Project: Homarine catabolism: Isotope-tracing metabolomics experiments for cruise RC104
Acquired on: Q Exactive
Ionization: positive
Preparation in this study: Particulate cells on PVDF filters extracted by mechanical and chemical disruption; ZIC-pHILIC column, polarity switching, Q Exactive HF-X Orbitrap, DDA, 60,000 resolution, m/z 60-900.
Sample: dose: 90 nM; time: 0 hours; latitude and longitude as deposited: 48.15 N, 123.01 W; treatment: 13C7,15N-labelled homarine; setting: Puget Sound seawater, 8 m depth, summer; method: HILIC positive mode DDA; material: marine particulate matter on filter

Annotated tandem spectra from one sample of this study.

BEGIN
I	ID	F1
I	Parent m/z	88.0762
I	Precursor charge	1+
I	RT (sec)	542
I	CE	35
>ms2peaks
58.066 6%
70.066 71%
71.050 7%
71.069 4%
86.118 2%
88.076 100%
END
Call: Composition C4H10NO+; not identified further.
Peak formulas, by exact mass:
- 88.076 = C4H10NO+ precursor
- 71.050 = C4H7O+ (NH3 lost)
- 70.066 = C4H8N+ (H2O lost)
- 58.066 = C3H8N+ (CH2O lost)
Candidates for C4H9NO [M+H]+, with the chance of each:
- 5% 3-methylazetidin-2-ol, CC1CNC1O
- 5% 3-aminobut-3-en-2-ol, C=C(N)C(C)O
- 5% 2-(1-Aziridinyl)ethanol, OCCN1CC1
- 4% 2-aminobut-3-en-2-ol, C=CC(C)(N)O
- 81% something else

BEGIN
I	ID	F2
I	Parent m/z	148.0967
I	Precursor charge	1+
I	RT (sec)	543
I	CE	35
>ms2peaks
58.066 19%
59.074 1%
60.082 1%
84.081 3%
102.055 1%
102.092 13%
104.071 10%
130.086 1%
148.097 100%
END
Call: Composition C6H14NO3+; not identified further.
Peak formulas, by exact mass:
- 148.097 = C6H14NO3+ precursor
- 104.071 = C4H10NO2+ (C2H4O lost)
- 102.092 = C5H12NO+ (CH2O2 lost)
- 102.055 = C4H8NO2+ (C2H6O lost)
- 84.081 = C5H10N+ (CH2O2 + H2O lost)
- 58.066 = C3H8N+ (C3H6O3 lost)

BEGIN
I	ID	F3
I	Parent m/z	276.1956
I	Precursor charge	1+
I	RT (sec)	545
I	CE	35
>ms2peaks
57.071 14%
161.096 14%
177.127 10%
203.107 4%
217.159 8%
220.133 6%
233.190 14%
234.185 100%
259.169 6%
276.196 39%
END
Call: Composition C17H26NO2+; not identified further.
Peak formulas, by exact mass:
- 276.196 = C17H26NO2+ precursor
- 234.185 = C15H24NO+ (C2H2O lost)
- 233.190 = C16H25O+ (HNCO lost)
- 220.133 = C13H18NO2+ (C4H8 lost)
- 217.159 = C15H21O+ (C2H5NO lost)
- 203.107 = C13H15O2+ (C4H11N lost)
- 177.127 = C12H17O+ (C5H9NO lost)
- 161.096 = C11H13O+ (C6H13NO lost)
- 57.071 = C4H9+
Candidates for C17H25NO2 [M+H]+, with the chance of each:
- 10% CC(C)(C)c1cc(C2CC(=O)N2)cc(C(C)(C)C)c1O (in silico)
- 3% 3-(3,5-ditert-butyl-2-hydroxyphenyl)prop-2-enamide, CC(C)(C)c1cc(C=CC(N)=O)c(O)c(C(C)(C)C)c1
- 87% something else

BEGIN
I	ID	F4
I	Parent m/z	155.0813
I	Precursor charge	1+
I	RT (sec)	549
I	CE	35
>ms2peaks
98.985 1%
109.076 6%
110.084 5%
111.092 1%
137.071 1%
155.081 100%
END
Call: Ion C7H11N2O2+, likely [M+H]+ of C7H10N2O2; structure open.
Peak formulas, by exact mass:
- 155.081 = C7H11N2O2+ precursor
- 137.071 = C7H9N2O+ (H2O lost)
- 111.092 = C6H11N2+ (CO2 lost)
- 109.076 = C6H9N2+ (CH2O2 lost)

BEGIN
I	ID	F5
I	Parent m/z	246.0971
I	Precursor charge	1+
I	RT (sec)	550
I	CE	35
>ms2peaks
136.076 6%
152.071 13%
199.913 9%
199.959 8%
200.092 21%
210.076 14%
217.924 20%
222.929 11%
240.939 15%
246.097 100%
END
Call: Ion C10H16NO6+, likely [M+H]+ of C10H15NO6; structure open. Likely class: Carboxylic acids and derivatives.
Peak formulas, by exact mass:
- 246.097 = C10H16NO6+ precursor
- 210.076 = C10H12NO4+ (2 H2O lost)
- 200.092 = C9H14NO4+ (CH2O2 lost)
- 152.071 = C8H10NO2+ (C2H6O4 lost)
- 136.076 = C8H10NO+ (C2H6O5 lost)
Candidates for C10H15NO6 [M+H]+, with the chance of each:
- 30% Mycosporine glycine, COC1=C(NCC(=O)O)CC(O)(CO)CC1=O
- 70% something else
